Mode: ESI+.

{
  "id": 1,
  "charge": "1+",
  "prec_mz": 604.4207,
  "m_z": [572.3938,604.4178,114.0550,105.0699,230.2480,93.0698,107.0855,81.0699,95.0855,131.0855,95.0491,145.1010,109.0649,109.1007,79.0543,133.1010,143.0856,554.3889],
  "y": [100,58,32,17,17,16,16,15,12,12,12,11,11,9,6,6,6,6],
  "assignment": ["C34H54NO6+ (CH4O lost)","C35H58NO7+ (precursor)","C5H8NO2+","C8H9+","C14H32NO+","C7H9+","C8H11+","C6H9+","C7H11+","C10H11+","C6H7O+","","C7H9O+","C8H13+","C6H7+","C10H13+","C11H11+",""]
}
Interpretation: Ion formula C35H58NO7+; adduct and structure open. (p = 0.99). Retention time: 570 s.

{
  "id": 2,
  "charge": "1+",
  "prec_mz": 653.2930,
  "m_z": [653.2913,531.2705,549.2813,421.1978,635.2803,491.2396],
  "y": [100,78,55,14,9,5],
  "assignment": ["C34H46NaO11+ (precursor)","C31H40NaO6+","C31H42NaO7+","C24H30NaO5+","C34H44NaO10+ (H2O lost)","C28H36NaO6+"]
}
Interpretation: C34H46NaO11+; most likely C34H46O11 as [M+Na]+. No structure assigned. (p = 0.94). Retention time: 573 s.

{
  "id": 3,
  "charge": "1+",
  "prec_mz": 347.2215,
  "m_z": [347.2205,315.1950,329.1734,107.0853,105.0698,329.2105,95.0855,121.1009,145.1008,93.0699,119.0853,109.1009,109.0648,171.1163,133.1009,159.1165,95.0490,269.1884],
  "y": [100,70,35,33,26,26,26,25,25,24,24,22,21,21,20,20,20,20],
  "assignment": ["C21H31O4+ (precursor)","C20H27O3+ (CH4O lost)","","C8H11+","C8H9+","C21H29O3+ (H2O lost)","C7H11+","C9H13+","","C7H9+","C9H11+","C8H13+","C7H9O+","C13H15+","C10H13+","C12H15+","C6H7O+",""]
}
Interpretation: Ion formula C21H31O4+; adduct and structure open. (p = 1.00). Retention time: 573 s.

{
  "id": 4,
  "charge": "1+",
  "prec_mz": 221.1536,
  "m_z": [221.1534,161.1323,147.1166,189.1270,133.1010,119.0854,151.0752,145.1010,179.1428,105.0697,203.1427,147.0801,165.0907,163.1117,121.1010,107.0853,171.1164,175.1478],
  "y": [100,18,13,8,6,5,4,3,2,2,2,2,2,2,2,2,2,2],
  "assignment": ["C14H21O2+ (precursor)","C12H17+ (C2H4O2 lost)","C11H15+ (C3H6O2 lost)","C13H17O+ (CH4O lost)","C10H13+ (C4H8O2 lost)","C9H11+","C9H11O2+ (C5H10 lost)","","C12H19O+ (C2H2O lost)","C8H9+","C14H19O+ (H2O lost)","C10H11O+ (C4H10O lost)","C10H13O2+ (C4H8 lost)","C11H15O+ (C3H6O lost)","C9H13+","C8H11+","C13H15+ (CH6O2 lost)","C13H19+ (CH2O2 lost)"]
}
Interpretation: Ion formula C14H21O2+; adduct and structure open. (p = 1.00). Retention time: 574 s.

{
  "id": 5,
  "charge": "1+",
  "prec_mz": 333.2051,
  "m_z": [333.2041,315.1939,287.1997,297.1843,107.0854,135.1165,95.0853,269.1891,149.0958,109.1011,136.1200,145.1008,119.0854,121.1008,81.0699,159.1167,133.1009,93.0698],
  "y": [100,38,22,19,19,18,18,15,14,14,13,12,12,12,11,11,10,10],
  "assignment": ["C20H29O4+ (precursor)","C20H27O3+ (H2O lost)","C19H27O2+ (CH2O2 lost)","C20H25O2+ (2 H2O lost)","C8H11+","C10H15+","C7H11+","C19H25O+ (CH2O2 + H2O lost)","C10H13O+","C8H13+","","","C9H11+","C9H13+","C6H9+","C12H15+","C10H13+","C7H9+"]
}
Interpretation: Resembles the [M+H-H2O]+ spectrum of 12,15-dihydroxy-7-methyl-8-oxabicyclo[11.3.0]hexadeca-2,10-dien-9-one (CC1CCCC=CC2CC(O)CC2C(O)C=CC(=O)O1, m/z 263.1642); the precursor differs by +C4H6O. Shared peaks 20, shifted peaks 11. Ion formula C20H29O4+. The scaffold is a hypothesis. Retention time: 575 s.

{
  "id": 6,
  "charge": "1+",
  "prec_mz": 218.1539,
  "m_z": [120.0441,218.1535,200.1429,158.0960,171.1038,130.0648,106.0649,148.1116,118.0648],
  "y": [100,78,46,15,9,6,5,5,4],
  "assignment": ["C7H6NO+ (C7H14 lost)","C14H20NO+ (precursor)","C14H18N+ (H2O lost)","C11H12N+ (C3H8O lost)","","C9H8N+ (C5H12O lost)","C7H8N+","C10H14N+ (C4H6O lost)","C8H8N+"]
}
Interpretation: C14H20NO+; most likely C14H19NO as [M+H]+. No structure assigned. (p = 0.75). Retention time: 575 s.

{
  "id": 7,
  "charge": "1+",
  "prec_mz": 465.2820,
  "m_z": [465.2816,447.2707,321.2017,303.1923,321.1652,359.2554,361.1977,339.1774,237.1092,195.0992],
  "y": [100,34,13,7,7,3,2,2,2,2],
  "assignment": ["C24H42NaO7+ (precursor)","C24H40NaO6+ (H2O lost)","","C17H28NaO3+","","C21H36NaO3+","C19H30NaO5+","C16H28NaO6+","C11H18NaO4+","C9H16NaO3+"]
}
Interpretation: C24H42NaO7+; most likely C24H42O7 as [M+Na]+. No structure assigned. (p = 0.97). Retention time: 576 s.

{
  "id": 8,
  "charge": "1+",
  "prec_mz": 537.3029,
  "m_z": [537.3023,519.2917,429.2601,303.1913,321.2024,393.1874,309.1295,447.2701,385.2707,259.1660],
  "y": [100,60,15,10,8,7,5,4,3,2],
  "assignment": ["C27H46NaO9+ (precursor)","C27H44NaO8+ (H2O lost)","C24H38NaO5+","","C17H30NaO4+","C19H30NaO7+","C14H22NaO6+","C24H40NaO6+ (C3H6O3 lost)","C23H38NaO3+","C15H24NaO2+"]
}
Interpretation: C27H46NaO9+; most likely C27H46O9 as [M+Na]+. No structure assigned. (p = 0.99). Retention time: 577 s.

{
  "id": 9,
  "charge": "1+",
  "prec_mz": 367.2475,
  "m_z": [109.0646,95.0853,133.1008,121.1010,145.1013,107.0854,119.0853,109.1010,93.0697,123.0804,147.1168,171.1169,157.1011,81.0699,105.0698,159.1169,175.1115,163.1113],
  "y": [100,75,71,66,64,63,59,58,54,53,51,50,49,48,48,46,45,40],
  "assignment": ["C7H9O+","C7H11+","C10H13+","C9H13+","","C8H11+","C9H11+","C8H13+","C7H9+","C8H11O+","C11H15+","C13H15+","C12H13+","C6H9+","C8H9+","C12H15+","C12H15O+","C11H15O+"]
}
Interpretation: C21H35O5+; most likely C21H34O5 as [M+H]+. No structure assigned. (p = 0.77). Retention time: 578 s.

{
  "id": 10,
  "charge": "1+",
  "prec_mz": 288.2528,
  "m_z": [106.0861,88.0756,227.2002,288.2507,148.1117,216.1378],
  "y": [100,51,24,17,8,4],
  "assignment": ["C4H12NO2+","C4H10NO+","C14H27O2+ (C2H7NO lost)","C16H34NO3+ (precursor)","C10H14N+",""]
}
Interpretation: Lauryl diethanolamide, CCCCCCCCCCCC(=O)N(CCO)CCO or a close isomer (C16H33NO3, [M+H]+). (p = 0.98). Retention time: 579 s.
Structure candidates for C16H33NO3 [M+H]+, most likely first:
- Lauryl diethanolamide, CCCCCCCCCCCC(=O)N(CCO)CCO: 0.16
- other: 0.84

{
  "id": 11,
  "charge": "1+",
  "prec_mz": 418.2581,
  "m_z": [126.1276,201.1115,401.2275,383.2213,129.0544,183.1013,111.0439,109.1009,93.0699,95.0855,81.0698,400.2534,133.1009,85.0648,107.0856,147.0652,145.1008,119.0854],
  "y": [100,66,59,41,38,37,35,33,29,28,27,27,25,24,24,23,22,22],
  "assignment": ["","C10H17O4+","","C24H31O4+ (H2O + NH3 lost)","C6H9O3+","C10H15O3+","C6H7O2+","C8H13+","C7H9+","C7H11+","C6H9+","","C10H13+","C5H9O+","C8H11+","C6H11O4+","","C9H11+"]
}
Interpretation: Ion formula C24H36NO5+; adduct and structure open. (p = 0.99). Retention time: 580 s.

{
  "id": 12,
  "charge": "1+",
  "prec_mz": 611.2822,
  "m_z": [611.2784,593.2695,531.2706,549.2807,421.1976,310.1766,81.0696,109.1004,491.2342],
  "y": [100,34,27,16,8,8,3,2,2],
  "assignment": ["C32H44NaO10+ (precursor)","C32H42NaO9+ (H2O lost)","C31H40NaO6+ (CH4O4 lost)","C31H42NaO7+ (CH2O3 lost)","C24H30NaO5+","C17H26O5+•","C6H9+","C8H13+",""]
}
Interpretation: C32H44NaO10+; most likely C32H44O10 as [M+Na]+. No structure assigned. (p = 0.96). Retention time: 581 s.

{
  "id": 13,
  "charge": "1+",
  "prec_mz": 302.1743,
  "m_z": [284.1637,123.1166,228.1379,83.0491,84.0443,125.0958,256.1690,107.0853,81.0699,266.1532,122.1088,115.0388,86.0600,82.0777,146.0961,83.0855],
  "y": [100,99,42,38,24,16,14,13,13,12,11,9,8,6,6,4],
  "assignment": ["C18H22NO2+ (H2O lost)","C9H15+","C15H18NO+ (C3H6O2 lost)","C5H7O+","C4H6NO+","C8H13O+","C17H22NO+ (CH2O2 lost)","C8H11+","C6H9+","C18H20NO+ (2 H2O lost)","","C5H7O3+","C4H8NO+","","C10H12N+","C6H11+"]
}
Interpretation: C18H24NO3+; most likely C18H23NO3 as [M+H]+. No structure assigned. (p = 0.87). Retention time: 581 s.

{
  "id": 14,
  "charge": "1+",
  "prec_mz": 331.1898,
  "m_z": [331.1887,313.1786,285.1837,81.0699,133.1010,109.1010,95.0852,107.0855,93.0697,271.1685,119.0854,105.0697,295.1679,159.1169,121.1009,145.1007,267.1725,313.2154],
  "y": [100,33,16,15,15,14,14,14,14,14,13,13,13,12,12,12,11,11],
  "assignment": ["C20H27O4+ (precursor)","C20H25O3+ (H2O lost)","C19H25O2+ (CH2O2 lost)","C6H9+","C10H13+","C8H13+","C7H11+","C8H11+","C7H9+","C18H23O2+ (C2H4O2 lost)","C9H11+","C8H9+","C20H23O2+ (2 H2O lost)","C12H15+","C9H13+","","",""]
}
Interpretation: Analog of 3,8,12,16-tetramethyl-7,18-dioxatricyclo[13.3.0.06,8]octadeca-2,11,15-trien-17-one (CC1=CCCC2(C)OC2CCC(C)=CC2OC(=O)C(C)=C2CC1); mass difference +13.9793, +O -H2. (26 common, 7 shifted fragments) Ion C20H27O4+, neutral C20H26O4. The scaffold is a hypothesis. Retention time: 581 s.

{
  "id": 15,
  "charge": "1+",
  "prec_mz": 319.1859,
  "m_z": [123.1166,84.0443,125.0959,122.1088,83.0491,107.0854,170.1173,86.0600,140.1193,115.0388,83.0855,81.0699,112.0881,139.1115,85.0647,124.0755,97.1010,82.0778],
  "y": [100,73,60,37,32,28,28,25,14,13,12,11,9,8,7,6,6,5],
  "assignment": ["C9H15+","C4H6NO+","C8H13O+","","C5H7O+","C8H11+","C9H16NO2+","C4H8NO+","","C5H7O3+","C6H11+","C6H9+","","C9H15O+","C5H9O+","C7H10NO+","C7H13+",""]
}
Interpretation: C14H27N2O6+; most likely C14H23NO6 as [M+NH4]+. No structure assigned. Another ion of the same compound would help confirm this. (p = 0.85). Retention time: 582 s.

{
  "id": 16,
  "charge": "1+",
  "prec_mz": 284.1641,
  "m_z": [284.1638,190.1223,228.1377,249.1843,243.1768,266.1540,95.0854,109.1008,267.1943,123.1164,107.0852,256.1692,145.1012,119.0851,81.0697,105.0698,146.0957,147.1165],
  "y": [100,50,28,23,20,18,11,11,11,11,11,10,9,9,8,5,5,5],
  "assignment": ["C18H22NO2+ (precursor)","C12H16NO+ (C6H6O lost)","C15H18NO+ (C3H4O lost)","","","C18H20NO+ (H2O lost)","C7H11+","C8H13+","","C9H15+","C8H11+","C17H22NO+ (CO lost)","","C9H11+","C6H9+","C8H9+","C10H12N+","C11H15+"]
}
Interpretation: Ion formula C18H22NO2+; adduct and structure open. (p = 0.99). Retention time: 582 s.

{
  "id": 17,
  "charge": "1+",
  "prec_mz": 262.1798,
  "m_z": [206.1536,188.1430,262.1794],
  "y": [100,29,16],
  "assignment": ["C13H20NO+ (C3H4O lost)","C13H18N+ (C3H6O2 lost)","C16H24NO2+ (precursor)"]
}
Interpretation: Ion formula C16H24NO2+; adduct and structure open. (p = 0.99). Retention time: 583 s.

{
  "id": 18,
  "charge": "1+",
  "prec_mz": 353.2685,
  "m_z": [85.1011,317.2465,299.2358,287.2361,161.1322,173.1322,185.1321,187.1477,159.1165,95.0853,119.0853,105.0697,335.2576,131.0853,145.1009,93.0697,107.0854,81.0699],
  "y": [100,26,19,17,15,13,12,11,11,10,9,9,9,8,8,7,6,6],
  "assignment": ["C6H13+","C21H33O2+ (2 H2O lost)","C21H31O+ (3 H2O lost)","C20H31O+ (CH6O3 lost)","C12H17+","C13H17+","C14H17+","C14H19+","C12H15+","C7H11+","C9H11+","C8H9+","C21H35O3+ (H2O lost)","C10H11+","","C7H9+","C8H11+","C6H9+"]
}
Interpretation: C21H37O4+; most likely C21H36O4 as [M+H]+. No structure assigned. (p = 0.88). Retention time: 584 s.

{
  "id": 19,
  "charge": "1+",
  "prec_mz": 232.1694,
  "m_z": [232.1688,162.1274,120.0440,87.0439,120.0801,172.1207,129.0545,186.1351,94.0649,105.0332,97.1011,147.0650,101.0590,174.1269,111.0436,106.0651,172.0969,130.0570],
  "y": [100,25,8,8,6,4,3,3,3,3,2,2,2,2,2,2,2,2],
  "assignment": ["C15H22NO+ (precursor)","C11H16N+ (C4H6O lost)","C7H6NO+","","C8H10N+","","","","C6H8N+","C7H5O+","C7H13+","","","C12H16N+ (C3H6O lost)","","C7H8N+","",""]
}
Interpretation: Ion formula C15H22NO+; adduct and structure open. (p = 0.98). Retention time: 585 s.

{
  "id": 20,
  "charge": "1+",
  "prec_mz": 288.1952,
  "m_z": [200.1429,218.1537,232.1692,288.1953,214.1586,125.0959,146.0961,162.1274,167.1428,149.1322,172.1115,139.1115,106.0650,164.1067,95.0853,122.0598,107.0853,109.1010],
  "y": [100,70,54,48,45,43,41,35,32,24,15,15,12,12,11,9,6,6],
  "assignment": ["C14H18N+ (C4H8O2 lost)","C14H20NO+ (C4H6O lost)","C15H22NO+ (C3H4O lost)","C18H26NO2+ (precursor)","C15H20N+ (C3H6O2 lost)","C8H13O+","C10H12N+","C11H16N+","C11H19O+","C11H17+","C12H14N+","C9H15O+","C7H8N+","C10H14NO+","C7H11+","C7H8NO+","C8H11+","C8H13+"]
}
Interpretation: Ion formula C18H26NO2+; adduct and structure open. (p = 0.99). Retention time: 586 s.

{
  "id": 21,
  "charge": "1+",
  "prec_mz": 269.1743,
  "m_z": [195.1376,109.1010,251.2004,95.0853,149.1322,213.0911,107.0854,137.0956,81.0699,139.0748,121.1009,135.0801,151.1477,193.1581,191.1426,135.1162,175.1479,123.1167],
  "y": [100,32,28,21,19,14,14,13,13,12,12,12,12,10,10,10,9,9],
  "assignment": ["C12H19O2+ (C3H6O2 lost)","C8H13+","","C7H11+","C11H17+","","C8H11+","C9H13O+","C6H9+","C8H11O2+","C9H13+","C9H11O+","C11H19+","C13H21O+ (C2H4O3 lost)","C13H19O+ (C2H6O3 lost)","C10H15+","C13H19+ (C2H6O4 lost)","C9H15+"]
}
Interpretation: Ion formula C15H25O4+; adduct and structure open. (p = 0.99). Retention time: 587 s.

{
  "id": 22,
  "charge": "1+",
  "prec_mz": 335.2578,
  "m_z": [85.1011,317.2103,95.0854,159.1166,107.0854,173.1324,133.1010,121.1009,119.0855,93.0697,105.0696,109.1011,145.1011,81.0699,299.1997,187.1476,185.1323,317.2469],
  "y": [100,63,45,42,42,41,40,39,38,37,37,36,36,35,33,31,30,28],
  "assignment": ["C6H13+","","C7H11+","C12H15+","C8H11+","C13H17+","C10H13+","C9H13+","C9H11+","C7H9+","C8H9+","C8H13+","","C6H9+","","C14H19+","","C21H33O2+ (H2O lost)"]
}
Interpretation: Ion formula C21H35O3+; adduct and structure open. (p = 1.00). Retention time: 589 s.

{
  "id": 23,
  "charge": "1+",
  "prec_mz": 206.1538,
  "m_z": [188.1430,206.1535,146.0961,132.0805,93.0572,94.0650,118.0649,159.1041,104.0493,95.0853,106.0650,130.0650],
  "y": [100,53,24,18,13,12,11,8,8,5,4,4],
  "assignment": ["C13H18N+ (H2O lost)","C13H20NO+ (precursor)","C10H12N+ (C3H8O lost)","C9H10N+ (C4H10O lost)","C6H7N+•","C6H8N+","C8H8N+ (C5H12O lost)","","C7H6N+","C7H11+","C7H8N+",""]
}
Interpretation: C13H20NO+; most likely C13H19NO as [M+H]+. No structure assigned. (p = 0.97). Retention time: 590 s.

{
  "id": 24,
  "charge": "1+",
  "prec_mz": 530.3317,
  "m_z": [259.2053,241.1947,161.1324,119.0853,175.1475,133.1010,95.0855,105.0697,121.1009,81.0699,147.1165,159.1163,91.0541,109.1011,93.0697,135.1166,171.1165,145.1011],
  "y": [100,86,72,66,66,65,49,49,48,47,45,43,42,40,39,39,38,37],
  "assignment": ["C18H27O+","C18H25+","C12H17+","C9H11+","C13H19+","C10H13+","C7H11+","C8H9+","C9H13+","C6H9+","C11H15+","C12H15+","C7H7+","C8H13+","C7H9+","C10H15+","C13H15+",""]
}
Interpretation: C27H48NO9+; most likely C27H44O9 as [M+NH4]+. No structure assigned. (p = 0.97). Retention time: 591 s.

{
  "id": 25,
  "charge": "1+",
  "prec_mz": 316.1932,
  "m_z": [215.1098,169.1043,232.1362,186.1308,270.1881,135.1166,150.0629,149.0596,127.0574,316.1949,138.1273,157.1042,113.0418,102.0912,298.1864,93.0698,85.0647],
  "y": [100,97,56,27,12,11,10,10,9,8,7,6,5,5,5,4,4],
  "assignment": ["C11H19O2S+","C10H17S+","C11H22NO2S+ (C5H8O lost)","C10H20NS+","C15H28NOS+ (CH2O2 lost)","C10H15+","","C9H9O2+","C7H11S+","C16H30NO3S+ (precursor)","C9H16N+","C9H17S+","C6H9S+","C5H12NO+","","C7H9+","C5H9O+"]
}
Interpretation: C16H30NO3S+; most likely C16H29NO3S as [M+H]+. No structure assigned. (p = 0.94). Retention time: 593 s.

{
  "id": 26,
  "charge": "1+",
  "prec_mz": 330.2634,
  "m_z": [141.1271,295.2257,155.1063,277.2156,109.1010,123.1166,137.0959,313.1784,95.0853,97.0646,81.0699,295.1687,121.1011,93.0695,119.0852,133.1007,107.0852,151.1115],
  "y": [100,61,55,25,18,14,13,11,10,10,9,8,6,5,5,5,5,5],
  "assignment": ["C9H17O+","C18H31O3+ (H2O + NH3 lost)","C9H15O2+","C18H29O2+ (2 H2O + NH3 lost)","C8H13+","C9H15+","C9H13O+","","C7H11+","C6H9O+","C6H9+","","C9H13+","C7H9+","C9H11+","C10H13+","C8H11+","C10H15O+"]
}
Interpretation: Ion formula C18H36NO4+; adduct and structure open. Likely class: Fatty Acyls. (p = 1.00). Retention time: 598 s.

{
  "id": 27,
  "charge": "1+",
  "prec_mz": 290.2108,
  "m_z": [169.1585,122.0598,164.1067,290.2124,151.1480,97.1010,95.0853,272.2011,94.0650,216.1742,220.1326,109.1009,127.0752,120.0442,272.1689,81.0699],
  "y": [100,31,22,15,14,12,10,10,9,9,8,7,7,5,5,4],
  "assignment": ["C11H21O+","C7H8NO+","C10H14NO+","C18H28NO2+ (precursor)","C11H19+","C7H13+","C7H11+","C18H26NO+ (H2O lost)","C6H8N+","C15H22N+ (C3H6O2 lost)","C13H18NO2+ (C5H10 lost)","C8H13+","C7H11O2+","C7H6NO+","","C6H9+"]
}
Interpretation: Ion formula C18H28NO2+; adduct and structure open. (p = 0.94). Retention time: 599 s.

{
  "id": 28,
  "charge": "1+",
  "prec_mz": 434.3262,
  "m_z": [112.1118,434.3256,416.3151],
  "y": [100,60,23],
  "assignment": ["C7H14N+","C26H44NO4+ (precursor)","C26H42NO3+ (H2O lost)"]
}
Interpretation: Ion formula C26H44NO4+; adduct and structure open. (p = 1.00). Retention time: 600 s.

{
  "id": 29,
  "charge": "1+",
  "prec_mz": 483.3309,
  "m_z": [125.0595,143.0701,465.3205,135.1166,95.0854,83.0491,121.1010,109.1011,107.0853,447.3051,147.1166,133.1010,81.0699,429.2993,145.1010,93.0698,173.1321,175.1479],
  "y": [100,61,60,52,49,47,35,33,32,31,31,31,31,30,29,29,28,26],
  "assignment": ["C7H9O2+","C7H11O3+","C27H45O6+ (H2O lost)","C10H15+","C7H11+","C5H7O+","C9H13+","C8H13+","C8H11+","","C11H15+","C10H13+","C6H9+","C27H41O4+ (3 H2O lost)","","C7H9+","C13H17+","C13H19+"]
}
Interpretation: Ion formula C27H47O7+; adduct and structure open. (p = 0.99). Retention time: 601 s.
